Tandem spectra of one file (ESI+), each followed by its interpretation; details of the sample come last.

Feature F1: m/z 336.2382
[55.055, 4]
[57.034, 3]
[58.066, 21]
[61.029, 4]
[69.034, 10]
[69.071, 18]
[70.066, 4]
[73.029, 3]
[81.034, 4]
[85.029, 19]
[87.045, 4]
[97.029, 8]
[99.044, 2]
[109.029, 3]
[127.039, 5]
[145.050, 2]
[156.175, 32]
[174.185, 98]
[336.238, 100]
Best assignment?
C16H34NO6+; most likely C16H33NO6 as [M+H]+. No structure assigned. CE 27.5.
Ranked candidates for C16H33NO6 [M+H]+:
  0.13 CN(C)CCCCCCCCOC1OC(CO)C(O)C(O)C1O (in silico)
  0.12 2-(10-aminodecoxy)-6-(hydroxymethyl)oxane-3,4,5-triol, NCCCCCCCCCCOC1OC(CO)C(O)C(O)C1O
  0.75 not listed
Fragment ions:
  336.238 precursor
  174.185 C10H24NO+
  156.175 C10H22N+
  127.039 C6H7O3+
  97.029 C5H5O2+
  85.029 C4H5O2+
  70.066 C4H8N+
  69.071 C5H9+
  69.034 C4H5O+
  61.029 C2H5O2+
  58.066 C3H8N+
  55.055 C4H7+

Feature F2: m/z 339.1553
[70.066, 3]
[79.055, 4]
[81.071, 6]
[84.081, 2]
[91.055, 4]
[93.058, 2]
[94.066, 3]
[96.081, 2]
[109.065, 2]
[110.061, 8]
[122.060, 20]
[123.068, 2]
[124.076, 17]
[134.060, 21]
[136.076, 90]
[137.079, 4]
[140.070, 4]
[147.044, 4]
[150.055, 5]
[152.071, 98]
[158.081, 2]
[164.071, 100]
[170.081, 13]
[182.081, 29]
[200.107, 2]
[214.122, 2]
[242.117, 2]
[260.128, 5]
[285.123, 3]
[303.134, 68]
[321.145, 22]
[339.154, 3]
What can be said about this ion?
Ion formula C16H23N2O6+; adduct and structure open. CE 27.5.
Fragment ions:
  339.154 precursor
  321.145 C16H21N2O5+ (loss of H2O)
  303.134 C16H19N2O4+ (loss of 2 H2O)
  260.128 C15H18NO3+ (loss of CH5NO3)
  182.081 C9H12NO3+
  170.081 C8H12NO3+
  164.071 C9H10NO2+
  152.071 C8H10NO2+
  150.055 C8H8NO2+
  140.070 C7H10NO2+
  136.076 C8H10NO+
  134.060 C8H8NO+
  124.076 C7H10NO+
  122.060 C7H8NO+
  110.061 C6H8NO+
  81.071 C6H9+
  79.055 C6H7+

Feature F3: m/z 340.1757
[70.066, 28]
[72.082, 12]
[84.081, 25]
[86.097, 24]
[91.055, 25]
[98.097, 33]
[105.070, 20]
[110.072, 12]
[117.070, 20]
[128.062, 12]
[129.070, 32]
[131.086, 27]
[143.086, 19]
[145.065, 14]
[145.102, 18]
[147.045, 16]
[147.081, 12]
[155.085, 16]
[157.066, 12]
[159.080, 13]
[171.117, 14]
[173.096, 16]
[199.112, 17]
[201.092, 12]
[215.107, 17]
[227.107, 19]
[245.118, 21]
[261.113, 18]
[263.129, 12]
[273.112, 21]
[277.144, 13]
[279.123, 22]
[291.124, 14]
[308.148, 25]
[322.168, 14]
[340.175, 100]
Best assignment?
Ion formula C17H26NO6+; adduct and structure open. CE 27.5.
Fragment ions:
  340.175 precursor
  291.124 C16H19O5+ (loss of CH7NO)
  279.123 C15H19O5+ (loss of C2H7NO)
  277.144 C16H21O4+ (loss of CH5NO2)
  263.129 C15H19O4+ (loss of C2H7NO2)
  261.113 C15H17O4+ (loss of C2H9NO2)
  245.118 C15H17O3+ (loss of C2H9NO3)
  227.107 C15H15O2+
  215.107 C14H15O2+
  199.112 C14H15O+
  173.096 C12H13O+
  171.117 C13H15+
  159.080 C11H11O+
  157.066 C11H9O+
  155.085 C12H11+
  147.081 C10H11O+
  147.045 C9H7O2+
  145.102 C11H13+
  145.065 C10H9O+
  143.086 C11H11+
  131.086 C10H11+
  129.070 C10H9+
  128.062 C10H8+•
  117.070 C9H9+
  105.070 C8H9+
  91.055 C7H7+

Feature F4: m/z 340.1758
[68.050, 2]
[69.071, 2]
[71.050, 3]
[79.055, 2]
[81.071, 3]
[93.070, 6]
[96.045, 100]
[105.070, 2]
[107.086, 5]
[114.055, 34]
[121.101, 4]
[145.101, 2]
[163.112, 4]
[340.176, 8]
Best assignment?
Ion formula C17H26NO6+; adduct and structure open. CE 27.5.
Fragment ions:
  340.176 precursor
  114.055 C5H8NO2+
  107.086 C8H11+
  96.045 C5H6NO+
  93.070 C7H9+

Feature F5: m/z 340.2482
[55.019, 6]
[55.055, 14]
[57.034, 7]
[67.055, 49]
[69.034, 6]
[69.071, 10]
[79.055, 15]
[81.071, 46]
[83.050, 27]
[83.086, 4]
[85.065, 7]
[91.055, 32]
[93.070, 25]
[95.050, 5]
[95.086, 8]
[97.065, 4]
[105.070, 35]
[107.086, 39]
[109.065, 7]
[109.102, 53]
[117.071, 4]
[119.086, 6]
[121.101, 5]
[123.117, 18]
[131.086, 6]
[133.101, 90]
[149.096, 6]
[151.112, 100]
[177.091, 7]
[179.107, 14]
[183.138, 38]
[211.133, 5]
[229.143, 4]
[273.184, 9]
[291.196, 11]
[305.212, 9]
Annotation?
C19H34NO4+; most likely C19H30O4 as [M+NH4]+. No structure assigned. CE 27.5.
Fragment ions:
  305.212 C19H29O3+ (loss of H2O + NH3)
  291.196 C18H27O3+ (loss of CH7NO)
  229.143 C12H21O4+
  211.133 C12H19O3+
  183.138 C11H19O2+
  179.107 C11H15O2+
  177.091 C11H13O2+
  151.112 C10H15O+
  149.096 C10H13O+
  133.101 C10H13+
  131.086 C10H11+
  123.117 C9H15+
  121.101 C9H13+
  119.086 C9H11+
  117.071 C9H9+
  109.102 C8H13+
  109.065 C7H9O+
  107.086 C8H11+
  105.070 C8H9+
  97.065 C6H9O+
  95.086 C7H11+
  95.050 C6H7O+
  93.070 C7H9+
  91.055 C7H7+
  85.065 C5H9O+
  83.086 C6H11+
  83.050 C5H7O+
  81.071 C6H9+
  79.055 C6H7+
  69.071 C5H9+
  69.034 C4H5O+
  67.055 C5H7+
  57.034 C3H5O+
  55.055 C4H7+
  55.019 C3H3O+

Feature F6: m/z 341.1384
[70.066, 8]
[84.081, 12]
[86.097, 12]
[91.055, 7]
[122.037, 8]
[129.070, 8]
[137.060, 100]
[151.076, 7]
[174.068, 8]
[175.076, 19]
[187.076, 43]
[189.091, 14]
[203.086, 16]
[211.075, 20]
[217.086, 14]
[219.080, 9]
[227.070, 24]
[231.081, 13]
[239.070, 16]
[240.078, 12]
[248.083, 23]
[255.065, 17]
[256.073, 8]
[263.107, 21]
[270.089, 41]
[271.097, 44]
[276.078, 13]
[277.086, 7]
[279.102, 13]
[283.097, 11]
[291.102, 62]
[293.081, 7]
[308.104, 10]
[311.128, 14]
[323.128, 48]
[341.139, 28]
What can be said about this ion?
The ion is best explained as C20H21O5+. CE 27.5.
Fragment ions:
  341.139 precursor
  323.128 C20H19O4+ (loss of H2O)
  311.128 C19H19O4+ (loss of CH2O)
  293.081 C18H13O4+ (loss of C2H8O)
  291.102 C19H15O3+ (loss of CH6O2)
  283.097 C17H15O4+ (loss of C3H6O)
  279.102 C18H15O3+ (loss of C2H6O2)
  277.086 C18H13O3+ (loss of C2H8O2)
  271.097 C16H15O4+ (loss of C4H6O)
  270.089 C16H14O4+•
  263.107 C18H15O2+ (loss of C2H6O3)
  255.065 C15H11O4+ (loss of C5H10O)
  248.083 C17H12O2+•
  240.078 C15H12O3+•
  239.070 C15H11O3+
  231.081 C17H11O+
  227.070 C14H11O3+
  219.080 C16H11O+
  217.086 C13H13O3+
  211.075 C14H11O2+
  203.086 C16H11+
  189.091 C12H13O2+
  187.076 C12H11O2+
  175.076 C11H11O2+
  151.076 C9H11O2+
  137.060 C8H9O2+
  129.070 C10H9+
  91.055 C7H7+

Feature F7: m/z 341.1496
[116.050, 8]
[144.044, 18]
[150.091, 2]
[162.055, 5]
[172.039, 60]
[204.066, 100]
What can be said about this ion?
C19H21N2O4+; most likely C19H20N2O4 as [M+H]+. No structure assigned. CE 27.5.
Fragment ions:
  204.066 C11H10NO3+
  172.039 C10H6NO2+
  162.055 C9H8NO2+
  144.044 C9H6NO+
  116.050 C8H6N+

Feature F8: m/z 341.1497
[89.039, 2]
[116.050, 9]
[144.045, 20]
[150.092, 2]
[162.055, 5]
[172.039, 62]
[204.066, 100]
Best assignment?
C19H21N2O4+; most likely C19H20N2O4 as [M+H]+. No structure assigned. CE 27.5.
Fragment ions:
  204.066 C11H10NO3+
  172.039 C10H6NO2+
  162.055 C9H8NO2+
  144.045 C9H6NO+
  116.050 C8H6N+

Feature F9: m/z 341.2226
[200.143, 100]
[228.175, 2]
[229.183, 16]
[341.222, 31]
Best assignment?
Ion formula C21H29N2O2+; adduct and structure open. CE 27.5.
Fragment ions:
  341.222 precursor
  229.183 C16H23N+•
  200.143 C14H18N+

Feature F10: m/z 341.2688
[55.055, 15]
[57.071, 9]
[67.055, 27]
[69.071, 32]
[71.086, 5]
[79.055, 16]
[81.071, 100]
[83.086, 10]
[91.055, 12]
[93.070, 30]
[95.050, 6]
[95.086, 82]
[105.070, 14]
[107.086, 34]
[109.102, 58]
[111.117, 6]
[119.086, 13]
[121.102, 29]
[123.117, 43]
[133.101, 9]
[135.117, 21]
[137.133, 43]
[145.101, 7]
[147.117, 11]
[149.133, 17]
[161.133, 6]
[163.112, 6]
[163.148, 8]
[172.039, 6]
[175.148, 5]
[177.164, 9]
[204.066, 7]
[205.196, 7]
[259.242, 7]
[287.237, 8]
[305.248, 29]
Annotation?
Ion formula C20H37O4+; adduct and structure open. CE 27.5.
Fragment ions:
  305.248 C20H33O2+ (loss of 2 H2O)
  259.242 C19H31+ (loss of CH6O4)
  205.196 C15H25+
  177.164 C13H21+
  175.148 C13H19+
  163.148 C12H19+
  163.112 C11H15O+
  161.133 C12H17+
  149.133 C11H17+
  147.117 C11H15+
  145.101 C11H13+
  137.133 C10H17+
  135.117 C10H15+
  133.101 C10H13+
  123.117 C9H15+
  121.102 C9H13+
  119.086 C9H11+
  111.117 C8H15+
  109.102 C8H13+
  107.086 C8H11+
  105.070 C8H9+
  95.086 C7H11+
  95.050 C6H7O+
  93.070 C7H9+
  91.055 C7H7+
  83.086 C6H11+
  81.071 C6H9+
  79.055 C6H7+
  71.086 C5H11+
  69.071 C5H9+
  67.055 C5H7+
  57.071 C4H9+
  55.055 C4H7+

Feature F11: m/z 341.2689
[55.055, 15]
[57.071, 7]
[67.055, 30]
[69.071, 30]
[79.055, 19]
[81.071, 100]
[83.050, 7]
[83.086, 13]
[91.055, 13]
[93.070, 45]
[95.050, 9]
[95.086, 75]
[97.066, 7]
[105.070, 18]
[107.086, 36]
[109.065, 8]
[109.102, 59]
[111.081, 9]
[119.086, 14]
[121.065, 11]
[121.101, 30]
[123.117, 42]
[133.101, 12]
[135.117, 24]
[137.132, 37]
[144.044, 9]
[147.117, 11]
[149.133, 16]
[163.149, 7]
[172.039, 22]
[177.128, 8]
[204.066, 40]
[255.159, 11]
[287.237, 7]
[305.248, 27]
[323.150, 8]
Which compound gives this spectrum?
Tentative: 11-deoxy Prostaglandin F1-beta (C20H36O4, [M+H]+), CCCCCC(O)C=CC1CCC(O)C1CCCCCCC(=O)O, or a close isomer. (Lipids and lipid-like molecules > Fatty Acyls). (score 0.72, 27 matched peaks). CE 27.5.
Fragment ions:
  305.248 C20H33O2+ (loss of 2 H2O)
  287.237 C20H31O+ (loss of 3 H2O)
  163.149 C12H19+
  149.133 C11H17+
  147.117 C11H15+
  137.132 C10H17+
  135.117 C10H15+
  133.101 C10H13+
  123.117 C9H15+
  121.101 C9H13+
  119.086 C9H11+
  109.102 C8H13+
  107.086 C8H11+
  105.070 C8H9+
  95.086 C7H11+
  93.070 C7H9+
  91.055 C7H7+
  83.086 C6H11+
  81.071 C6H9+
  79.055 C6H7+
  69.071 C5H9+
  67.055 C5H7+

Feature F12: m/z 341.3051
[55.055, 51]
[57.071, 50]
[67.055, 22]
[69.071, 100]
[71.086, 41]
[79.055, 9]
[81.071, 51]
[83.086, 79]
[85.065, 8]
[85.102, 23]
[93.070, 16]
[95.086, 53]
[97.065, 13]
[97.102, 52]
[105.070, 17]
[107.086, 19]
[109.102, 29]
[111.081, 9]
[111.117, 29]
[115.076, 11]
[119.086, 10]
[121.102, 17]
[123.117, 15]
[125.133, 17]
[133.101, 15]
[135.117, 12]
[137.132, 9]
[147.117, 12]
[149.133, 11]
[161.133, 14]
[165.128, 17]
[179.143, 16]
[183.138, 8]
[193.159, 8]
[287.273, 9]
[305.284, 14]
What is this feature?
Ion formula C21H41O3+; adduct and structure open. CE 27.5.
Fragment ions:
  183.138 C11H19O2+
  179.143 C12H19O+
  165.128 C11H17O+
  161.133 C12H17+
  149.133 C11H17+
  147.117 C11H15+
  137.132 C10H17+
  135.117 C10H15+
  133.101 C10H13+
  125.133 C9H17+
  123.117 C9H15+
  121.102 C9H13+
  119.086 C9H11+
  115.076 C6H11O2+
  111.117 C8H15+
  111.081 C7H11O+
  109.102 C8H13+
  107.086 C8H11+
  105.070 C8H9+
  97.102 C7H13+
  97.065 C6H9O+
  95.086 C7H11+
  93.070 C7H9+
  85.102 C6H13+
  85.065 C5H9O+
  83.086 C6H11+
  81.071 C6H9+
  79.055 C6H7+
  71.086 C5H11+
  69.071 C5H9+
  67.055 C5H7+
  57.071 C4H9+
  55.055 C4H7+

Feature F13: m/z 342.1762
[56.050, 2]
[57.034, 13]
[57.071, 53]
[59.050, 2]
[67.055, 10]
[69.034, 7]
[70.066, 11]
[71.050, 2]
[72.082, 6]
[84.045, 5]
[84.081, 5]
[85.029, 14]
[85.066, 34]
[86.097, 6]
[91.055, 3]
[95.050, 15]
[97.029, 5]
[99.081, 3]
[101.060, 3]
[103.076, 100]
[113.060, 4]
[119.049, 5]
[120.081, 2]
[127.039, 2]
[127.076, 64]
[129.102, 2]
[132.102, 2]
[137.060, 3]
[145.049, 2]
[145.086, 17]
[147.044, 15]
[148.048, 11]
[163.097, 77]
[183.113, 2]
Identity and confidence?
C13H28NO9+; most likely C13H24O9 as [M+NH4]+. No structure assigned. Class: Fatty Acyls. CE 27.5.
Fragment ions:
  163.097 C7H15O4+
  147.044 C9H7O2+
  145.086 C7H13O3+
  127.076 C7H11O2+
  119.049 C8H7O+
  103.076 C5H11O2+
  97.029 C5H5O2+
  95.050 C6H7O+
  85.066 C5H9O+
  85.029 C4H5O2+
  69.034 C4H5O+
  67.055 C5H7+
  57.071 C4H9+
  57.034 C3H5O+

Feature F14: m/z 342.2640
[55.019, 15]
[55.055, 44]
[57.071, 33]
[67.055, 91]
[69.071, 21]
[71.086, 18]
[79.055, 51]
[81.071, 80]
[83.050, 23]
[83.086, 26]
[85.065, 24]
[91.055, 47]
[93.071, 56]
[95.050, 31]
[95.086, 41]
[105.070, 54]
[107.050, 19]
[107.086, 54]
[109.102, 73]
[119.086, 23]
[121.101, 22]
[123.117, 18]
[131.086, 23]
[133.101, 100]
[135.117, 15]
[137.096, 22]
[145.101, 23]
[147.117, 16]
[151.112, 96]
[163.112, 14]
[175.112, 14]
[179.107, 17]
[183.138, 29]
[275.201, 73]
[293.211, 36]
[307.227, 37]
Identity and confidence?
C19H36NO4+; most likely C19H32O4 as [M+NH4]+. No structure assigned. CE 27.5.
Fragment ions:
  275.201 C18H27O2+ (loss of CH9NO2)
  183.138 C11H19O2+
  179.107 C11H15O2+
  175.112 C12H15O+
  163.112 C11H15O+
  151.112 C10H15O+
  147.117 C11H15+
  145.101 C11H13+
  137.096 C9H13O+
  135.117 C10H15+
  133.101 C10H13+
  131.086 C10H11+
  123.117 C9H15+
  121.101 C9H13+
  119.086 C9H11+
  109.102 C8H13+
  107.086 C8H11+
  107.050 C7H7O+
  105.070 C8H9+
  95.086 C7H11+
  95.050 C6H7O+
  93.071 C7H9+
  91.055 C7H7+
  85.065 C5H9O+
  83.086 C6H11+
  83.050 C5H7O+
  81.071 C6H9+
  79.055 C6H7+
  71.086 C5H11+
  69.071 C5H9+
  67.055 C5H7+
  57.071 C4H9+
  55.055 C4H7+
  55.019 C3H3O+

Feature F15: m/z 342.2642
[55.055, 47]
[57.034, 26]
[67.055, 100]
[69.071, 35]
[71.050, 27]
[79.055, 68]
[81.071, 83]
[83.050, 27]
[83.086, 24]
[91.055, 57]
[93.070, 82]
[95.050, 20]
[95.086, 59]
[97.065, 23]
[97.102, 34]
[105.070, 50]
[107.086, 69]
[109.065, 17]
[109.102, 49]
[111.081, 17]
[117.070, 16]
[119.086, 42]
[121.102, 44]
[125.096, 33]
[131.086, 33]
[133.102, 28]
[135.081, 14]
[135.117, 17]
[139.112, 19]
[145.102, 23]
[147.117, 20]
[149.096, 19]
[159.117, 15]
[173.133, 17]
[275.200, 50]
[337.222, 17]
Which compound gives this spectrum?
C19H36NO4+; most likely C19H32O4 as [M+NH4]+. No structure assigned. CE 27.5.
Fragment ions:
  173.133 C13H17+
  159.117 C12H15+
  149.096 C10H13O+
  147.117 C11H15+
  145.102 C11H13+
  139.112 C9H15O+
  135.117 C10H15+
  135.081 C9H11O+
  133.102 C10H13+
  131.086 C10H11+
  125.096 C8H13O+
  121.102 C9H13+
  119.086 C9H11+
  117.070 C9H9+
  111.081 C7H11O+
  109.102 C8H13+
  109.065 C7H9O+
  107.086 C8H11+
  105.070 C8H9+
  97.102 C7H13+
  97.065 C6H9O+
  95.086 C7H11+
  95.050 C6H7O+
  93.070 C7H9+
  91.055 C7H7+
  83.086 C6H11+
  83.050 C5H7O+
  81.071 C6H9+
  79.055 C6H7+
  71.050 C4H7O+
  69.071 C5H9+
  67.055 C5H7+
  57.034 C3H5O+
  55.055 C4H7+

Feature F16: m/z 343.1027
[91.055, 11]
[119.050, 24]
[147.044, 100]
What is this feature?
C15H19O9+; most likely C15H18O9 as [M+H]+. No structure assigned. CE 27.5.
Fragment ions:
  147.044 C9H7O2+
  119.050 C8H7O+
  91.055 C7H7+

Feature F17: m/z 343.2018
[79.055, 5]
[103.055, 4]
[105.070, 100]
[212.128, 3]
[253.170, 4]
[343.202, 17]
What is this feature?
Ion formula C20H27N2O3+; adduct and structure open. Class: Benzene and substituted derivatives. CE 27.5.
Fragment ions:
  343.202 precursor
  105.070 C8H9+
  79.055 C6H7+

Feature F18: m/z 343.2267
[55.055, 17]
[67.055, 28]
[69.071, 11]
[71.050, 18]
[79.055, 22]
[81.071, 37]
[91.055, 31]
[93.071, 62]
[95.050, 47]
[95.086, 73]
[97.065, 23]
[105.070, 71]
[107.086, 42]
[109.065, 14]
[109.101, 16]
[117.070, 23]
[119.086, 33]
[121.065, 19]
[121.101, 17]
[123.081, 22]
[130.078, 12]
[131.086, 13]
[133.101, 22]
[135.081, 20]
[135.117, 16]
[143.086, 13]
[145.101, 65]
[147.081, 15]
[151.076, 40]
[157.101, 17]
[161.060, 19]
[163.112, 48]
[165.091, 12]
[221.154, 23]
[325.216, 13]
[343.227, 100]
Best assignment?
The ion is best explained as C22H31O3+. CE 27.5.
Fragment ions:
  343.227 precursor
  221.154 C14H21O2+
  165.091 C10H13O2+
  163.112 C11H15O+
  161.060 C10H9O2+
  157.101 C12H13+
  151.076 C9H11O2+
  147.081 C10H11O+
  145.101 C11H13+
  143.086 C11H11+
  135.117 C10H15+
  135.081 C9H11O+
  133.101 C10H13+
  131.086 C10H11+
  130.078 C10H10+•
  123.081 C8H11O+
  121.101 C9H13+
  121.065 C8H9O+
  119.086 C9H11+
  117.070 C9H9+
  109.101 C8H13+
  109.065 C7H9O+
  107.086 C8H11+
  105.070 C8H9+
  97.065 C6H9O+
  95.086 C7H11+
  95.050 C6H7O+
  93.071 C7H9+
  91.055 C7H7+
  81.071 C6H9+
  79.055 C6H7+
  71.050 C4H7O+
  69.071 C5H9+
  67.055 C5H7+
  55.055 C4H7+

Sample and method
Source given for the study: Sedum alfredii
Acquired on: Q Exactive
Dataset: Reference metabolome of Sedum alfredii, several tissues, redundant spectra removed
